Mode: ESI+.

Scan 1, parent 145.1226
53.0053 3
55.0526 4
57.0705 33 C4H9+ (C4H8O2 lost)
62.9811 2
67.0543 69 C5H7+ (C3H10O2 lost)
67.0973 1
69.0694 44 C5H9+ (C3H8O2 lost)
71.0483 2
79.0517 2
80.0601 2
81.0695 13 C6H9+ (C2H8O2 lost)
84.9596 28
88.9550 2
98.9877 2
107.0847 10
109.1010 100 C8H13+ (2 H2O lost)
Ion C8H17O2+, likely [M+H]+ of C8H16O2; structure open. RT 568 s.

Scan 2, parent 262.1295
60.0808 48 C3H10N+
84.9598 22
85.0278 99 C4H5O2+
98.9725 9
101.0217 20
103.0368 7
110.0197 7
132.8873 16
163.9653 7
164.9308 20
172.0104 8
185.0455 38 C8H9O5+ (C3H11NO lost)
198.0431 10
198.9821 18
203.0564 22
226.8967 28
245.0272 19
262.1291 100 C11H20NO6+ (precursor)
CAR 4:1;O2, C11H19NO6, [M+H]+; acylcarnitine by its class-specific fragments. RT 148 s.

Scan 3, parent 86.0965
56.0491 19 C3H6N+ (C2H6 lost)
56.9653 4
57.0578 56
58.0648 34 C3H8N+ (C2H4 lost)
69.0697 79 C5H9+ (NH3 lost)
86.0967 100 C5H12N+ (precursor)
Ion C5H12N+, likely [M+H]+ of C5H11N; structure open. RT 166 s.
Ranked candidates for C5H11N [M+H]+: pentan-2-imine, CCCC(C)=N, p=12% | 2-methylbutan-1-imine, CCC(C)C=N, p=7% | something else, p=81%

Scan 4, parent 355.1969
58.0622 6
73.0293 100 C3H5O2+
84.9595 8
89.0592 80 C4H9O2+
133.0856 23 C6H13O3+
177.1084 3
211.0912 6
218.9922 2
224.9881 4
233.9442 11
253.1408 3
277.0866 3
287.8520 9
309.1747 4
318.9384 3
319.3064 3
337.0846 3
355.1952 5 C15H31O9+ (precursor)
Composition C15H31O9+; not identified further. This ion alone may not settle the call. RT 469 s.

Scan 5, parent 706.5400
73.0632 4
184.0730 10 C5H15NO4P+
398.7528 1
432.8336 4
494.2946 1
536.1604 2
591.6182 6
667.2703 4
671.7350 2
674.8585 1
682.0851 1
684.3038 6
701.3107 6
701.8184 1
702.7963 2
703.4104 3
703.9954 7
706.5410 100 C38H77NO8P+ (precursor)
PC 30:0, C38H76NO8P, [M+H]+; phosphatidylcholine by its class-specific fragments. RT 907 s.

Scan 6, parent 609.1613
59.0484 11 C3H7O+
80.0537 17
89.0590 26 C4H9O2+
155.0951 8
163.0400 40 C9H7O3+
177.1014 7
188.1030 15
193.0515 14
207.0650 100 C11H11O4+
237.0767 98 C12H13O5+
385.0934 14 C20H17O8+
399.1086 32 C21H19O8+
429.1191 61 C22H21O9+
432.2240 10
547.1190 9
577.1272 10
591.1516 36 C31H27O12+ (H2O lost)
592.1447 8
Ion C31H29O13+, likely [M+H]+ of C31H28O13; structure open. RT 931 s.

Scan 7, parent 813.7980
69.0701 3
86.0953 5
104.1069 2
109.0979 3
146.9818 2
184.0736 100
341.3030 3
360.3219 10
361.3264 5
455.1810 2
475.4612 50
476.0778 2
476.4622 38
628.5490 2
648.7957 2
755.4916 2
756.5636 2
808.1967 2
No annotation. RT 1024 s.

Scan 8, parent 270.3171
55.0538 4
57.0703 100 C4H9+
71.0851 28 C5H11+
85.1033 19
89.0564 4
93.0692 10
121.0631 6
136.0829 7
194.1985 1
217.1914 5
270.3163 91 C18H40N+ (precursor)
Composition C18H40N+; not identified further. RT 991 s.

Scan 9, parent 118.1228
55.0024 3
58.0652 10 C3H8N+ (C3H8O lost)
70.0628 1
73.0869 4
84.9599 3
86.0962 100 C5H12N+ (CH4O lost)
87.0990 1
101.1192 12
118.1226 20 C6H16NO+ (precursor)
Composition C6H16NO+; not identified further. RT 152 s.
Ranked candidates for C6H15NO [M+H]+: N,N-diethylethanamine oxide, CC[N+]([O-])(CC)CC, p=11% | something else, p=89%

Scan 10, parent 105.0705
51.0235 8 C4H3+ (C4H6 lost)
59.9301 6
72.9859 1
77.0392 79 C6H5+ (C2H4 lost)
79.0547 47 C6H7+ (C2H2 lost)
79.0976 1
81.0369 3
103.0552 5
105.0701 100 C8H9+ (precursor)
Composition C8H9+; not identified further. RT 801 s.

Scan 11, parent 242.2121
55.0541 50 C4H7+
57.0682 35
69.0311 25
69.0692 42 C5H9+
70.0651 51
71.0506 20
81.0694 91 C6H9+
83.0847 97 C6H11+
95.0861 58 C7H11+
97.1005 59 C7H13+
98.9890 21
109.1011 100 C8H13+
135.1192 21
141.1265 22
166.9384 29
179.9954 33
186.2237 22
242.2135 31 C14H28NO2+ (precursor)
Composition C14H28NO2+; not identified further. RT 847 s.

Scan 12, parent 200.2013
57.0708 62 C4H9+
60.0440 100 C2H6NO+
72.0838 47
81.0693 22 C6H9+
96.9376 40
115.0213 34
136.9285 16
140.1056 5
172.9626 12
200.2013 71 C12H26NO+ (precursor)
Ion C12H26NO+, likely [M+H]+ of C12H25NO; structure open. RT 942 s.
Ranked candidates for C12H25NO [M+H]+: Dodecanamide, CCCCCCCCCCCC(N)=O, p=20% | something else, p=80%

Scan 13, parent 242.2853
57.0703 99 C4H9+
71.0862 94 C5H11+
85.1019 71 C6H13+
90.0041 23
127.0750 1
166.9416 9
168.0528 4
192.0215 10
210.9430 10
210.9776 1
227.0776 8
242.2853 100 C16H36N+ (precursor)
Composition C16H36N+; not identified further. Likely class: Organonitrogen compounds. RT 955 s.

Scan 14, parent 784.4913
81.0310 9
87.0447 7 C4H7O2+
89.0601 100 C4H9O2+ from *CCOCCO
91.0548 8 C7H7+
95.0483 6 C6H7O+
131.0690 7
133.0865 96 C6H13O3+ from *CCOCCOCCO
157.0977 6
177.0879 6
177.1119 48 C8H17O4+ from *CCOCCOCCOCCO
179.1060 8 C11H15O2+
221.1400 12
264.1540 7
283.8451 7
291.1716 7
518.9840 6
767.4619 15 C34H71O18+ (NH3 lost)
784.4855 8 C34H74NO18+ (precursor)
Best structure, with high confidence: HO-PEG17-OH, OCCOCCOCCOCCOCCOCCOCCOCCOCCOCCOCCOCCOCCOCCOCCOCCOCCO (C34H70O18, [M+NH4]+). RT 616 s.
Ranked candidates for C34H70O18 [M+NH4]+: HO-PEG17-OH, OCCOCCOCCOCCOCCOCCOCCOCCOCCOCCOCCOCCOCCOCCOCCOCCOCCO, p=100% | something else, p=0%

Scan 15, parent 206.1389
56.0112 7
57.0706 3 C4H9+
58.0647 25 C3H8N+
59.0488 7 C3H7O+
69.0703 5 C5H9+
74.0225 7
76.0758 100 C3H10NO+
84.0467 4
95.0490 15 C6H7O+
102.0544 20 C4H8NO2+ from *C(=O)NCCCO
103.0726 5
124.0735 5
146.0415 4
155.9751 4
170.1168 9 C9H16NO2+ (2 H2O lost)
187.9997 4
188.1275 14 C9H18NO3+ (H2O lost)
206.1403 26 C9H20NO4+ (precursor)
Putatively Dexpanthenol (C9H19NO4, [M+H]+): CC(C)(CO)C(O)C(=O)NCCCO. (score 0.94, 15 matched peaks). RT 287 s.

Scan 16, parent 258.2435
56.9648 11
57.0693 20 C4H9+
58.0628 18
58.0699 11
71.0845 18
72.0456 14
74.0962 12 C4H12N+
85.1003 25
186.9234 21
207.9257 11
208.9501 9
212.2412 3
226.1770 7
226.9053 6
227.0362 5
230.2484 100 C14H32NO+ (CO lost)
240.2316 63 C15H30NO+ (H2O lost)
258.2426 31 C15H32NO2+ (precursor)
Composition C15H32NO2+; not identified further. RT 994 s.

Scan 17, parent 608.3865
73.0658 4
81.0347 11
81.0690 4
87.0445 7 C4H7O2+
89.0606 100 C4H9O2+ from *CCOCCO
111.0777 4
131.0689 4
133.0868 86 C6H13O3+ from *CCOCCOCCO
175.0946 5
177.1120 37 C8H17O4+ from *CCOCCOCCOCCO
201.1273 6 C14H17O+
221.1372 5
241.1405 4
265.1457 6
265.1635 5
472.2967 4
591.3632 15
599.3370 4
Best structure, with high confidence: HO-PEG13-OH, OCCOCCOCCOCCOCCOCCOCCOCCOCCOCCOCCOCCOCCO (C26H54O14, [M+NH4]+). RT 561 s.
Ranked candidates for C26H54O14 [M+NH4]+: HO-PEG13-OH, OCCOCCOCCOCCOCCOCCOCCOCCOCCOCCOCCOCCOCCO, p=92% | something else, p=8%

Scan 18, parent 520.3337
84.0527 3
87.0421 3
89.0599 100 C4H9O2+ from *CCOCCO
131.0697 4
133.0861 51 C6H13O3+ from *CCOCCOCCO
134.0861 2
161.1164 3
175.1057 3
177.1113 24
203.1255 2
221.1382 7 C10H21O5+ from *CCOCCOCCOCCOCCO
223.1570 2
229.0264 4
265.1690 5
353.2204 2
424.7634 3
459.2809 2
503.3083 6 C22H47O12+ (NH3 lost)
Best structure, with high confidence: undecaethylene glycol, OCCOCCOCCOCCOCCOCCOCCOCCOCCOCCOCCO (C22H46O12, [M+NH4]+). RT 524 s.
Ranked candidates for C22H46O12 [M+NH4]+: undecaethylene glycol, OCCOCCOCCOCCOCCOCCOCCOCCOCCOCCOCCO, p=94% | something else, p=6%

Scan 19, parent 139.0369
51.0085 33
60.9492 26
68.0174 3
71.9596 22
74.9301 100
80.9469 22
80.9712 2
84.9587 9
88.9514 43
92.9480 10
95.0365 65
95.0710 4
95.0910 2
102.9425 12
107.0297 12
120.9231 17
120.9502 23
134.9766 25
No annotation. RT 219 s.

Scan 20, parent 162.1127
60.0812 8 C3H10N+
76.9235 3
85.0263 12
86.0965 28 C5H12N+ (C2H4O3 lost)
86.1232 2
102.0913 10 C5H12NO+ (C2H4O2 lost)
103.0396 33 C4H7O3+ (C3H9N lost)
105.9473 3
116.9757 9
144.9402 16
144.9657 1
162.1127 100 C7H16NO3+ (precursor)
Composition C7H16NO3+; not identified further. RT 110 s.

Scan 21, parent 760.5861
58.0406 2
165.8552 2
166.0672 2
184.0730 2 C5H15NO4P+
350.2972 3
375.2065 1
430.8752 2
455.9451 2
507.9666 1
723.5579 2 C42H78NO6P+•
736.8411 2
737.7971 2
742.4317 2
743.7162 3
748.1306 3
755.1307 3
756.1231 3
760.5847 100 C42H83NO8P+ (precursor)
[M+H]+ of PC 34:1, C42H82NO8P (rule-based lipid annotation). RT 900 s.

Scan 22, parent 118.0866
55.9341 5
56.9625 5
58.0650 16 C3H8N+ (C2H4O2 lost)
59.0726 39
60.9871 5
62.9822 3
67.9373 6
68.9810 5
69.9521 4
70.0362 1
71.9277 3
84.9591 7
85.9628 5
88.0009 11
88.0346 1
101.9515 4
118.0866 100 C5H12NO2+ (precursor)
Composition C5H12NO2+; not identified further. RT 263 s.

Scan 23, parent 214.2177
55.0530 5
57.0697 62 C4H9+
71.0860 37 C5H11+
79.0564 1
84.9621 2
85.1014 14 C6H13+
154.0214 5
159.9783 2
214.2179 100 C13H28NO+ (precursor)
Composition C13H28NO+; not identified further. RT 1005 s.

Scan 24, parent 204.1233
60.0815 10 C3H10N+
85.0286 100 C4H5O2+
85.0740 1
110.0708 2
145.0499 6 C6H9O4+ (C3H9N lost)
204.1222 21 C9H18NO4+ (precursor)
Composition C9H18NO4+; not identified further. RT 108 s.

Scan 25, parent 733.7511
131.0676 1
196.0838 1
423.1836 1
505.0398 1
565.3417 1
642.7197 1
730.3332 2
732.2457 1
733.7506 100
Unassigned. RT 780 s.

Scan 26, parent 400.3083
57.0695 75 C4H9+
76.0199 6
86.0947 16
89.0599 50
121.0648 51 C8H9O+
133.0862 50
165.0910 52 C10H13O2+
177.1100 12
183.1001 6
209.1210 16
226.1832 6
227.1302 5
271.1549 100 C14H23O5+
277.2166 30
296.1999 5
320.1978 7
321.2144 11
382.3485 7
Composition C22H42NO5+; not identified further. Likely class: Benzene and substituted derivatives. RT 989 s.

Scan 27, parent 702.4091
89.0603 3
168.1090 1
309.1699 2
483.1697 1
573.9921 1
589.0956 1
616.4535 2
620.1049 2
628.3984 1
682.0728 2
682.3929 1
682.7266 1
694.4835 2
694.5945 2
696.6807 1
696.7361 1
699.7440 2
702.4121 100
Not annotated. RT 777 s.

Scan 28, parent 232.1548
57.0319 2
60.0806 7 C3H10N+
71.0474 6
85.0287 100 C4H5O2+
86.0310 1
118.9230 2
125.9934 2
155.0682 1
160.8662 3
173.0798 11
178.9697 1
200.8804 1
225.1187 1
232.1546 15 C11H22NO4+ (precursor)
CAR 4:0, C11H21NO4, [M+H]+; acylcarnitine by its class-specific fragments. RT 246 s.

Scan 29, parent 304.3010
58.0646 13 C3H8N+
91.0536 20 C7H7+
107.0849 2 C8H11+
112.0306 1
212.2382 25 C14H30N+ (C7H8 lost)
213.2440 1
304.3010 100 C21H38N+ (precursor)
Composition C21H38N+; not identified further. RT 865 s.

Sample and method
Source: Mus musculus
Acquired on: 6545 Q-TOF LC/MS
Latitude and longitude as deposited: 40.00 N, 83.02 W
Extract: chloroform-methanol-water (1:3:1)
Health: ARDS
Treatment: ARDS, engineered EVs (IL4)
Material: bronchoalveolar lavage fluid
Study: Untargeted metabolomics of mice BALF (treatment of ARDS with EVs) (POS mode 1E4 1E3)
